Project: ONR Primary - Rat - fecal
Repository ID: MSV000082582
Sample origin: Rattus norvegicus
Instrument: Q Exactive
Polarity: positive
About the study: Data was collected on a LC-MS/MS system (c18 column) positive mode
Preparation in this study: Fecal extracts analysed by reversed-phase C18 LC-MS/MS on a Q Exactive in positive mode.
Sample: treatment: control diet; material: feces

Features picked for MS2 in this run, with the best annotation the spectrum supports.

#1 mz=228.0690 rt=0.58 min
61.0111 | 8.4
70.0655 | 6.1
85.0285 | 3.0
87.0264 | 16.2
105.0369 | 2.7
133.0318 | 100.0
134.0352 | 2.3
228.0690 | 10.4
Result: Tentative composition C10H14NO3S+. (p = 0.70).
Fragment ions: 228.0690: C10H14NO3S+ precursor; 133.0318: C5H9O2S+ (C5H5NO lost); 87.0264: C4H7S+ (C6H7NO3 lost); 70.0655: C4H8N+ (C6H6O3S lost); 61.0111: C2H5S+ (C8H9NO3 lost)
Candidates for C10H14NO3S [M]+, with the chance of each: CSCCC(C(=O)O)[n+]1cccc(O)c1 (in silico) 0.17; not listed 0.83

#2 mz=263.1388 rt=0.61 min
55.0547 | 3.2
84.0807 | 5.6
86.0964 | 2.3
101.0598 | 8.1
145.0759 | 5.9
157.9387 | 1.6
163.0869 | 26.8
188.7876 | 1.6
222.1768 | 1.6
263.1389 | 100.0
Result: Ion formula C14H19N2O3+; adduct and structure open. (p = 0.97).
Fragment ions: 263.1389: C14H19N2O3+ precursor; 163.0869: C9H11N2O+ (C5H8O2 lost); 145.0759: C9H9N2+ (C5H10O3 lost); 101.0598: C5H9O2+ (C9H10N2O lost); 86.0964: C5H12N+ (C9H7NO3 lost); 84.0807: C5H10N+ (C9H9NO3 lost); 55.0547: C4H7+

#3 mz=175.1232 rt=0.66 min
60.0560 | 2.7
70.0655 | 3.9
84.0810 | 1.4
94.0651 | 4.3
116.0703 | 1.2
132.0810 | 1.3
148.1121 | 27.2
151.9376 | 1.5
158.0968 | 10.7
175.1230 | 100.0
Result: Ion formula C11H15N2+; adduct and structure open. (p = 0.97).
Fragment ions: 175.1230: C11H15N2+ precursor; 158.0968: C11H12N+ (NH3 lost); 148.1121: C10H14N+ (HCN lost); 132.0810: C9H10N+ (C2H5N lost); 94.0651: C6H8N+ (C5H7N lost); 84.0810: C5H10N+ (C6H5N lost); 70.0655: C4H8N+ (C7H7N lost)

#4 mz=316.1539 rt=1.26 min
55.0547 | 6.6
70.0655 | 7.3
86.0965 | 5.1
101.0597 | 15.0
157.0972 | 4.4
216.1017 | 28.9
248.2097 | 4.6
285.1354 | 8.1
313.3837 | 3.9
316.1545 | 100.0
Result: Ion formula C18H22NO4+; adduct and structure open. (p = 0.99).
Fragment ions: 316.1545: C18H22NO4+ precursor; 285.1354: C17H19NO3+•; 216.1017: C13H14NO2+ (C5H8O2 lost); 101.0597: C5H9O2+; 86.0965: C5H12N+; 70.0655: C4H8N+; 55.0547: C4H7+

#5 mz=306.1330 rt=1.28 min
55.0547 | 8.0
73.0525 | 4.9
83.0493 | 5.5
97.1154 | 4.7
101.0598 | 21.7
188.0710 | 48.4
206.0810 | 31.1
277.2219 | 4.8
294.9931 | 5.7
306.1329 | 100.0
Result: Tentative composition C16H20NO5+. (p = 0.74).
Fragment ions: 306.1329: C16H20NO5+ precursor; 206.0810: C11H12NO3+ (C5H8O2 lost); 188.0710: C11H10NO2+ (C5H10O3 lost); 101.0598: C5H9O2+; 83.0493: C5H7O+; 55.0547: C4H7+

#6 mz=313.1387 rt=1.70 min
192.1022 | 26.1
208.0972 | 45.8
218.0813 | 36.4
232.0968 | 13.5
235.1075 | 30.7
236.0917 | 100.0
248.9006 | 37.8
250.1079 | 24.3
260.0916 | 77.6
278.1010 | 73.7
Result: Ion formula C14H21N2O6+; adduct and structure open. (p = 0.94).
Fragment ions: 278.1010: C14H16NO5+ (H2O + NH3 lost); 260.0916: C14H14NO4+ (2 H2O + NH3 lost); 250.1079: C13H16NO4+ (CH5NO2 lost); 236.0917: C12H14NO4+ (C2H7NO2 lost); 235.1075: C12H15N2O3+ (C2H6O3 lost); 232.0968: C13H14NO3+ (CH7NO3 lost); 218.0813: C12H12NO3+ (C2H9NO3 lost); 208.0972: C11H14NO3+ (C3H7NO3 lost); 192.1022: C11H14NO2+ (C3H7NO4 lost)

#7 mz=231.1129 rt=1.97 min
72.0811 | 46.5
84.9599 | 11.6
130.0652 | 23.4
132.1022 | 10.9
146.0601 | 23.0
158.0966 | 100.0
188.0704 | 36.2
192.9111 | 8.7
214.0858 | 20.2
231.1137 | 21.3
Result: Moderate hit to Tetrahydroharman-3-carboxylic acid, CC1NC(C(=O)O)Cc2c1[nH]c1ccccc21; C13H14N2O2 as [M+H]+. The formula is firmer than the structure.
Fragment ions: 231.1137: C13H15N2O2+ precursor; 214.0858: C13H12NO2+ (NH3 lost); 188.0704: C11H10NO2+ (C2H5N lost); 158.0966: C11H12N+ (C2H3NO2 lost); 146.0601: C9H8NO+ (C4H7NO lost); 130.0652: C9H8N+ (C4H7NO2 lost)

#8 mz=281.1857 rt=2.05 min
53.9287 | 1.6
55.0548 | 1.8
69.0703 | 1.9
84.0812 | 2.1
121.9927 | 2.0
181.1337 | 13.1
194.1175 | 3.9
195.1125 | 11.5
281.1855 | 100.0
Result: Ion formula C15H25N2O3+; adduct and structure open. (p = 0.99).
Fragment ions: 281.1855: C15H25N2O3+ precursor; 195.1125: C10H15N2O2+ (C5H10O lost); 194.1175: C11H16NO2+ (C4H9NO lost); 181.1337: C10H17N2O+ (C5H8O2 lost); 84.0812: C5H10N+ (C10H15NO3 lost); 69.0703: C5H9+; 55.0548: C4H7+

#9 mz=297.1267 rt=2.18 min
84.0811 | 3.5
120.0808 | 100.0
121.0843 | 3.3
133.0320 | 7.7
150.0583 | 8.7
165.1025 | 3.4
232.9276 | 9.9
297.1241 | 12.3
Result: [M+H]+ of H-Phe-Met-OH (C14H20N2O3S); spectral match. C(N)(Cc1ccccc1)C(=O)NC(CCSC)C(=O)O.
Fragment ions: 297.1241: C14H21N2O3S+ precursor; 150.0583: C5H12NO2S+ from *NC(CCSC)C(=O)O; 133.0320: C5H9O2S+ from *C(CCSC)C(=O)O; 120.0808: C8H10N+ phenylalanine immonium; 84.0811: C5H10N+

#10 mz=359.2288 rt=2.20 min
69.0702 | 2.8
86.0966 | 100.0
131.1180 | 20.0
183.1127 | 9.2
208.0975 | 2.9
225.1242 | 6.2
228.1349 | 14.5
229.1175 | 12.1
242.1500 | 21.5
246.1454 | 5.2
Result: Likely formula C16H30N4O5 ([M+H]+, ion C16H31N4O5+). (p = 1.00).
Fragment ions: 246.1454: C10H20N3O4+ (C6H11NO lost); 242.1500: C11H20N3O3+ (C5H11NO2 lost); 229.1175: C10H17N2O4+ (C6H14N2O lost); 228.1349: C10H18N3O3+ (C6H13NO2 lost); 225.1242: C11H17N2O3+ (C5H14N2O2 lost); 183.1127: C9H15N2O2+ (C7H16N2O3 lost); 131.1180: C6H15N2O+; 86.0966: C5H12N+
Candidates for C16H30N4O5 [M+H]+, with the chance of each: Ile-Gln-Val, CCC(C)C(N)C(=O)NC(CCC(N)=O)C(=O)NC(C(=O)O)C(C)C 0.19; Leu-Gln-Val, CC(C)CC(N)C(=O)NC(CCC(N)=O)C(=O)NC(C(=O)O)C(C)C 0.11; not listed 0.70

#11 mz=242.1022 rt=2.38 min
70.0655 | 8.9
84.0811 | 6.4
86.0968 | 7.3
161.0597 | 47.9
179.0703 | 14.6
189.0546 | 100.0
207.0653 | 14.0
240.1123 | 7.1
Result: Ion formula C11H16NO5+; adduct and structure open. (p = 1.00).
Fragment ions: 207.0653: C11H11O4+ (H2O + NH3 lost); 189.0546: C11H9O3+ (2 H2O + NH3 lost); 179.0703: C10H11O3+ (CH5NO2 lost); 161.0597: C10H9O2+ (CH7NO3 lost)

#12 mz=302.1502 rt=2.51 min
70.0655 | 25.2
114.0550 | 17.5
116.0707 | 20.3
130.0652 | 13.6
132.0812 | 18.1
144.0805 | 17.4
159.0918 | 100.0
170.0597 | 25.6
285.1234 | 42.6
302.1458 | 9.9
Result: trp-pro, NC(Cc1c[nH]c2ccccc12)C(=O)N1CCCC1C(=O)O or a close isomer (C16H19N3O3, [M+H]+). Class: Carboxylic acids and derivatives. (p = 0.93).
Fragment ions: 285.1234: C16H17N2O3+ (NH3 lost); 170.0597: C11H8NO+ (C5H12N2O2 lost); 159.0918: C10H11N2+ (C6H9NO3 lost); 144.0805: C10H10N+ (C6H10N2O3 lost); 132.0812: C9H10N+ (C7H10N2O3 lost); 130.0652: C9H8N+ (C7H12N2O3 lost); 116.0707: C5H10NO2+ (C11H10N2O lost); 114.0550: C5H8NO2+ (C11H12N2O lost); 70.0655: C4H8N+
Candidates for C16H19N3O3 [M+H]+, with the chance of each: trp-pro, NC(Cc1c[nH]c2ccccc12)C(=O)N1CCCC1C(=O)O 0.93; not listed 0.07

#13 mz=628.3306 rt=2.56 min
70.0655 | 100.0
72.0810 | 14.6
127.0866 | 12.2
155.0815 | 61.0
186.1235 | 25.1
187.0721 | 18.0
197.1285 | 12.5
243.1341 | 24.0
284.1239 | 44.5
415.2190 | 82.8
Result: Likely formula C27H45N7O10 ([M+H]+, ion C27H46N7O10+). Class: Carboxylic acids and derivatives. (p = 0.93).
Fragment ions: 415.2190: C18H31N4O7+; 284.1239: C12H18N3O5+; 197.1285: C10H17N2O2+; 186.1235: C8H16N3O2+; 155.0815: C7H11N2O2+; 127.0866: C6H11N2O+; 72.0810: C4H10N+; 70.0655: C4H8N+

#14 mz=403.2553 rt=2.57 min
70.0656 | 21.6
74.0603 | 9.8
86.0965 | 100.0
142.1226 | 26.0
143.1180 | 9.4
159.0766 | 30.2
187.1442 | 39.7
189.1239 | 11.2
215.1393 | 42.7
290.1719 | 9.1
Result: Likely formula C18H34N4O6 ([M+H]+, ion C18H35N4O6+). (p = 0.97).
Fragment ions: 290.1719: C12H24N3O5+ (C6H11NO lost); 215.1393: C10H19N2O3+ (C8H16N2O3 lost); 189.1239: C8H17N2O3+; 187.1442: C9H19N2O2+; 159.0766: C6H11N2O3+; 143.1180: C7H15N2O+; 142.1226: C8H16NO+; 86.0965: C5H12N+; 74.0603: C3H8NO+; 70.0656: C4H8N+

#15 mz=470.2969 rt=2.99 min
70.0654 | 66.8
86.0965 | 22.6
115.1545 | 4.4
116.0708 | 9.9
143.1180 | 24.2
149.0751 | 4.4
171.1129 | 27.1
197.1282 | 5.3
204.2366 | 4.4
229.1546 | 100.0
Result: Ion formula C22H40N5O6+; adduct and structure open. (p = 0.98).
Fragment ions: 229.1546: C11H21N2O3+; 197.1282: C10H17N2O2+; 171.1129: C8H15N2O2+; 143.1180: C7H15N2O+; 116.0708: C5H10NO2+; 86.0965: C5H12N+; 70.0654: C4H8N+

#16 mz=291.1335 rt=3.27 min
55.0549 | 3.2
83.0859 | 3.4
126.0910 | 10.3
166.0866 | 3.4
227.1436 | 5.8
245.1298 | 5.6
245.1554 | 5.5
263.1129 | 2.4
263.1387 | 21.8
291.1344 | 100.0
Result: Ion formula C15H19N2O4+; adduct and structure open. (p = 0.99).
Fragment ions: 291.1344: C15H19N2O4+ precursor; 263.1387: C14H19N2O3+ (CO lost); 245.1298: C14H17N2O2+ (CH2O2 lost); 166.0866: C9H12NO2+ (C6H7NO2 lost); 126.0910: C7H12NO+ (C8H7NO3 lost); 83.0859: C6H11+; 55.0549: C4H7+

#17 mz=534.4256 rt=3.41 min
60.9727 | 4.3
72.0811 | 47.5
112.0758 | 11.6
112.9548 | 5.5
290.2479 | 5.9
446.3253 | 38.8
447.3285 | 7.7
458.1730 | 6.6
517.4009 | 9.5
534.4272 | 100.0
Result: Ion formula C31H56N3O4+; adduct and structure open. (p = 1.00).
Fragment ions: 534.4272: C31H56N3O4+ precursor; 517.4009: C31H53N2O4+ (NH3 lost); 446.3253: C27H44NO4+ (C4H12N2 lost); 290.2479: C19H32NO+; 112.0758: C6H10NO+; 72.0811: C4H10N+

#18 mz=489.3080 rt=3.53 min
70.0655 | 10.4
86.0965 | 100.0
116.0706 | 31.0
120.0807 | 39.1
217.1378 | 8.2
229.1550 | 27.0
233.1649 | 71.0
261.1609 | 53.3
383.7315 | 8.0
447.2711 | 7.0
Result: Likely formula C26H40N4O5 ([M+H]+, ion C26H41N4O5+). Class: Polypeptides. (p = 0.98).
Fragment ions: 261.1609: C15H21N2O2+; 233.1649: C14H21N2O+; 229.1550: C11H21N2O3+; 120.0807: C8H10N+; 116.0706: C5H10NO2+; 86.0965: C5H12N+; 70.0655: C4H8N+
Candidates for C26H40N4O5 [M+H]+, with the chance of each: CCC(C)C(N)C(=O)NC(Cc1ccccc1)C(=O)NC(C(=O)N1CCCC1C(=O)O)C(C)CC (in silico) 0.09; CCC(C)C(N)C(=O)NC(Cc1ccccc1)C(=O)NC(CC(C)C)C(=O)N1CCCC1C(=O)O (in silico) 0.03; CCC(C)C(NC(=O)C(Cc1ccccc1)NC(=O)C(N)CC(C)C)C(=O)N1CCCC1C(=O)O (in silico) 0.03; not listed 0.85

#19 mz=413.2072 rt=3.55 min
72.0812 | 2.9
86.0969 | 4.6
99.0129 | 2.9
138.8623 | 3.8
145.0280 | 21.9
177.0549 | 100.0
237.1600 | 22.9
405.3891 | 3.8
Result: Likely formula C23H28N2O5 ([M+H]+, ion C23H29N2O5+). (p = 0.90).
Fragment ions: 237.1600: C13H21N2O2+ (C10H8O3 lost); 177.0549: C10H9O3+; 145.0280: C9H5O2+; 86.0969: C5H12N+
Candidates for C23H28N2O5 [M+H]+, with the chance of each: COc1cc(C=CC(=O)NCCCCNC(=O)CCc2ccc(O)cc2)ccc1O (in silico) 0.16; COc1cc(C=CC(=O)N(CCCCN)C(=O)CCc2ccc(O)cc2)ccc1O (in silico) 0.04; not listed 0.80

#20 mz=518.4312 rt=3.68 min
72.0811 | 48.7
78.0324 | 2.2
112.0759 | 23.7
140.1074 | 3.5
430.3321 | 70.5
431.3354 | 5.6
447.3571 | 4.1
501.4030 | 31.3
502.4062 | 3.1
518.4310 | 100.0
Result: Ion formula C31H56N3O3+; adduct and structure open. Class: Steroids and steroid derivatives. (p = 1.00).
Fragment ions: 518.4310: C31H56N3O3+ precursor; 501.4030: C31H53N2O3+ (NH3 lost); 447.3571: C27H47N2O3+ (C4H9N lost); 430.3321: C27H44NO3+ (C4H12N2 lost); 140.1074: C8H14NO+; 112.0759: C6H10NO+; 72.0811: C4H10N+

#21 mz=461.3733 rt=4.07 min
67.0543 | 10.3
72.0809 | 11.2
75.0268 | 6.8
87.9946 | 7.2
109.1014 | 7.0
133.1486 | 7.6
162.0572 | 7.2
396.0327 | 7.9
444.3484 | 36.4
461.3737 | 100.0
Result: Ion formula C28H49N2O3+; adduct and structure open. (p = 0.90).
Fragment ions: 461.3737: C28H49N2O3+ precursor; 444.3484: C28H46NO3+ (NH3 lost); 109.1014: C8H13+; 72.0809: C4H10N+; 67.0543: C5H7+
Candidates, with the chance of each: COC(=O)CCC(C)C1CCC2C3CCC4CC(=O)C(=CN(C)C)CC4(C)C3CCC12C as [M+NH4]+ 0.09; CC12CCC3C4(C)CCC(O)CC4CCC3(N)C1CCC2CCCC(N=O)C1CCOCC1 as [M+H]+ 0.04; not listed 0.87

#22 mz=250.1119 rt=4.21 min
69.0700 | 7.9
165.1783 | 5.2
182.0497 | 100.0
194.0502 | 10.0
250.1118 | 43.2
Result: Likely formula C11H15N5S ([M+H]+, ion C11H16N5S+). (p = 0.97).
Fragment ions: 250.1118: C11H16N5S+ precursor; 194.0502: C7H8N5S+ (C4H8 lost); 182.0497: C6H8N5S+ (C5H8 lost); 69.0700: C5H9+ (C6H7N5S lost)
Candidates for C11H15N5S [M+H]+, with the chance of each: N-(3-methylbut-2-enyl)-2-methylsulfanyl-7H-purin-6-amine, CSc1nc(NCC=C(C)C)c2[nH]cnc2n1 0.22; not listed 0.78

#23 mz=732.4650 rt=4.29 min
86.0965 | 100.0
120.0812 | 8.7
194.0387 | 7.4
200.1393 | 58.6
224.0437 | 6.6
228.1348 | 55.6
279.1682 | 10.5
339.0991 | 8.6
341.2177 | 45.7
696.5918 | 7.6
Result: Likely formula C37H61N7O8 ([M+H]+, ion C37H62N7O8+). (p = 0.96).
Fragment ions: 228.1348: C10H18N3O3+; 200.1393: C9H18N3O2+; 120.0812: C8H10N+; 86.0965: C5H12N+

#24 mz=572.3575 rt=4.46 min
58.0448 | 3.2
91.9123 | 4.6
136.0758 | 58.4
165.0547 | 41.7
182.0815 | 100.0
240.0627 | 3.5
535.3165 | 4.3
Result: Likely formula C33H49NO7 ([M+H]+, ion C33H50NO7+). Class: Steroids and steroid derivatives. (p = 0.96).
Fragment ions: 182.0815: C9H12NO3+; 165.0547: C9H9O3+; 136.0758: C8H10NO+

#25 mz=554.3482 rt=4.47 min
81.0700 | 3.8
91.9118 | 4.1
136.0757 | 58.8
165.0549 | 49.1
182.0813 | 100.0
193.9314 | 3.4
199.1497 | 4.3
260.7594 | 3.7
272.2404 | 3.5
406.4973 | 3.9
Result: Likely formula C33H47NO6 ([M+H]+, ion C33H48NO6+). (p = 0.94).
Fragment ions: 182.0813: C9H12NO3+; 165.0549: C9H9O3+; 136.0757: C8H10NO+
Candidates for C33H47NO6 [M+H]+, with the chance of each: 7-oxotyrosinolithocholic acid, CC(CCC(=O)NC(Cc1ccc(O)cc1)C(=O)O)C1CCC2C3C(=O)CC4CC(O)CCC4(C)C3CCC12C 0.45; CC(CCC(=O)NC(Cc1ccc(O)cc1)C(=O)O)C1CCC2C3CC(=O)C4CC(O)CCC4(C)C3CCC12C (in silico) 0.06; not listed 0.49

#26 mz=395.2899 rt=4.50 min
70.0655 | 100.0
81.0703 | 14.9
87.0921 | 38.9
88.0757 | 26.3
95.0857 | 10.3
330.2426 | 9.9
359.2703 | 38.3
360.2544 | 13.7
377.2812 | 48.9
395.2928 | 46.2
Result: Likely formula C22H38N2O4 ([M+H]+, ion C22H39N2O4+). (p = 0.81).
Fragment ions: 395.2928: C22H39N2O4+ precursor; 377.2812: C22H37N2O3+ (H2O lost); 360.2544: C22H34NO3+ (H2O + NH3 lost); 359.2703: C22H35N2O2+ (2 H2O lost); 330.2426: C21H32NO2+ (CH7NO2 lost); 95.0857: C7H11+; 88.0757: C4H10NO+; 87.0921: C4H11N2+; 81.0703: C6H9+; 70.0655: C4H8N+

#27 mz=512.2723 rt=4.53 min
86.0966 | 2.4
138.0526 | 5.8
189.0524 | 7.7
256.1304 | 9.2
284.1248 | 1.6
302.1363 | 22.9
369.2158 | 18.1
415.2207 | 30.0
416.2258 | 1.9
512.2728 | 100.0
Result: Likely formula C26H39N3O6 ([M+Na]+, ion C26H39N3NaO6+). Class: Carboxylic acids and derivatives. (p = 0.96).
Fragment ions: 512.2728: C26H39N3NaO6+ precursor; 415.2207: C21H32N2NaO5+ (C5H7NO lost); 189.0524: C9H10NaO3+; 138.0526: C5H9NNaO2+; 86.0966: C5H12N+

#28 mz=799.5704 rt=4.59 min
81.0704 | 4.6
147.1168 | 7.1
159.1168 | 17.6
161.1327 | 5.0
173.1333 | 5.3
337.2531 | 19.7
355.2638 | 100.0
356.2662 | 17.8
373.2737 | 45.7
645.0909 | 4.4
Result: Ion formula C48H79O9+; adduct and structure open. Another ion of the same compound would help confirm this. (p = 0.90).
Fragment ions: 373.2737: C24H37O3+; 355.2638: C24H35O2+; 337.2531: C24H33O+; 173.1333: C13H17+; 161.1327: C12H17+; 159.1168: C12H15+; 147.1168: C11H15+; 81.0704: C6H9+

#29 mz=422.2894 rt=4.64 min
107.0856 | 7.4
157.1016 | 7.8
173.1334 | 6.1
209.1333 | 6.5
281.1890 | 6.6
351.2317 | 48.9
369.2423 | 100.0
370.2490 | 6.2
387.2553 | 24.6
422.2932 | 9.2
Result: Ion formula C24H40NO5+; adduct and structure open. (p = 1.00).
Fragment ions: 422.2932: C24H40NO5+ precursor; 369.2423: C24H33O3+ (2 H2O + NH3 lost); 351.2317: C24H31O2+ (H9NO3 lost); 209.1333: C16H17+; 173.1334: C13H17+; 157.1016: C12H13+; 107.0856: C8H11+
Candidates for C24H36O5 [M+NH4]+, with the chance of each: 6,7-diketolithocholic acid, CC(CCC(=O)O)C1CCC2C3C(=O)C(=O)C4CC(O)CCC4(C)C3CCC12C 0.13; 3a-7,12-diketo-cholanic-acid, CC(CCC(=O)O)C1CCC2C3C(=O)CC4CC(O)CCC4(C)C3CC(=O)C12C 0.11; not listed 0.76

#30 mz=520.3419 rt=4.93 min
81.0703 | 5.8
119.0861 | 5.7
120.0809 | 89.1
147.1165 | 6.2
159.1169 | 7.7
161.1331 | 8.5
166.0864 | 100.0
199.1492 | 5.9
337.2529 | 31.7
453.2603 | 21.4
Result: Ion formula C33H46NO4+; adduct and structure open. (p = 0.99).
Fragment ions: 337.2529: C24H33O+ (C9H13NO3 lost); 199.1492: C15H19+; 166.0864: C9H12NO2+; 161.1331: C12H17+; 159.1169: C12H15+; 147.1165: C11H15+; 120.0809: C8H10N+; 119.0861: C9H11+; 81.0703: C6H9+

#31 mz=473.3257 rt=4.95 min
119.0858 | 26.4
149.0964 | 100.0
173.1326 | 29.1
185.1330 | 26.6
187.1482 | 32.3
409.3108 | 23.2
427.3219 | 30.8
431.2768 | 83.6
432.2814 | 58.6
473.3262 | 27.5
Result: Likely formula C29H44O5 ([M+H]+, ion C29H45O5+). (p = 0.91).
Fragment ions: 473.3262: C29H45O5+ precursor; 427.3219: C28H43O3+ (CH2O2 lost); 409.3108: C28H41O2+ (CH2O2 + H2O lost); 187.1482: C14H19+; 185.1330: C14H17+; 173.1326: C13H17+; 149.0964: C10H13O+; 119.0858: C9H11+

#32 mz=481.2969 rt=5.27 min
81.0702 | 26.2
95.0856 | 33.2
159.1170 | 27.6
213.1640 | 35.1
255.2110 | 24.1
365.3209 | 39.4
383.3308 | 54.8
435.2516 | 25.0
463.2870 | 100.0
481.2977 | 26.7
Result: Ion formula C27H45O5S+; adduct and structure open. (p = 0.97).
Fragment ions: 481.2977: C27H45O5S+ precursor; 463.2870: C27H43O4S+ (H2O lost); 383.3308: C27H43O+ (H2O4S lost); 255.2110: C19H27+; 213.1640: C16H21+; 159.1170: C12H15+; 95.0856: C7H11+; 81.0702: C6H9+

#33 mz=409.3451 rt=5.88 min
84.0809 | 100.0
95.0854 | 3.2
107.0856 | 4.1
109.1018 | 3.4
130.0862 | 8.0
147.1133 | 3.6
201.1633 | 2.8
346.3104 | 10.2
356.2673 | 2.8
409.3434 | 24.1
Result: Likely formula C24H44N2O3 ([M+H]+, ion C24H45N2O3+). (p = 0.98).
Fragment ions: 409.3434: C24H45N2O3+ precursor; 346.3104: C23H40NO+ (CH5NO2 lost); 130.0862: C6H12NO2+; 107.0856: C8H11+; 84.0809: C5H10N+

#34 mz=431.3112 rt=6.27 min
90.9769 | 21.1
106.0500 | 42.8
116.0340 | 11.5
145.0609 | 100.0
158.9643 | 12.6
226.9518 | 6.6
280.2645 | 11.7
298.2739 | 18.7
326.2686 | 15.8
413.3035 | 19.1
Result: Likely formula C22H42N2O6 ([M+H]+, ion C22H43N2O6+). (p = 0.99).
Fragment ions: 326.2686: C19H36NO3+ (C3H7NO3 lost); 298.2739: C18H36NO2+ (C4H7NO4 lost); 280.2645: C18H34NO+ (C4H9NO5 lost); 145.0609: C5H9N2O3+; 116.0340: C4H6NO3+; 106.0500: C3H8NO3+
Candidates for C22H42N2O6 [M+H]+, with the chance of each: N-3-hydroxy-13-methyl-hexadecanoyl glycyl-serine, CC(C)CCCCCCCCCCCC(O)CC(=O)NCC(=O)NC(CO)C(=O)O 0.30; CCCCCCCCCCCCCCC(O)CC(=O)NCC(=O)NC(CO)C(=O)O (in silico) 0.03; CCCC(C)CCCCCCCCCC(O)CC(=O)NCC(=O)NC(CO)C(=O)O 0.03; not listed 0.64

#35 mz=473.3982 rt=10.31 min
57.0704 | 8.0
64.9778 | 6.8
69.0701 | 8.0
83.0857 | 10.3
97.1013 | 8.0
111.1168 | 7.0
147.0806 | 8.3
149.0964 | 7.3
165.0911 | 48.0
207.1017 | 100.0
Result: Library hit: alpha-TOCHOPHERYL ACETATE; C31H52O3; [M+H]+; CC(=O)Oc1c(C)c(C)c2c(c1C)CCC(C)(CCCC(C)CCCC(C)CCCC(C)C)O2. Chain, branch and double-bond positions are not determined.
Fragment ions: 207.1017: C12H15O3+; 165.0911: C10H13O2+; 149.0964: C10H13O+; 147.0806: C10H11O+; 111.1168: C8H15+; 97.1013: C7H13+; 83.0857: C6H11+; 69.0701: C5H9+; 57.0704: C4H9+

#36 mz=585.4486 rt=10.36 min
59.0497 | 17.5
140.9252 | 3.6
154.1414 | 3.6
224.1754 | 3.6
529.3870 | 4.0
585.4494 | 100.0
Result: Likely formula C35H62O5 ([M+Na]+, ion C35H62NaO5+). Another ion of the same compound would help confirm this. (p = 0.90).
Fragment ions: 585.4494: C35H62NaO5+ precursor; 529.3870: C31H54NaO5+ (C4H8 lost); 59.0497: C3H7O+

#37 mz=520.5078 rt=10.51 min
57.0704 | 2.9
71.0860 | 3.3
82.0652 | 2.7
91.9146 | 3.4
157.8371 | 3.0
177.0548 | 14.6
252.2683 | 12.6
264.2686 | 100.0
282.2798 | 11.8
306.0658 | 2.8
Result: [M+H-H2O]+ of Cer 18:1;O2/16:0, C34H67NO3 (rule-based lipid annotation).
Fragment ions: 282.2798: C18H36NO+; 264.2686: C18H34N+; 252.2683: C17H34N+
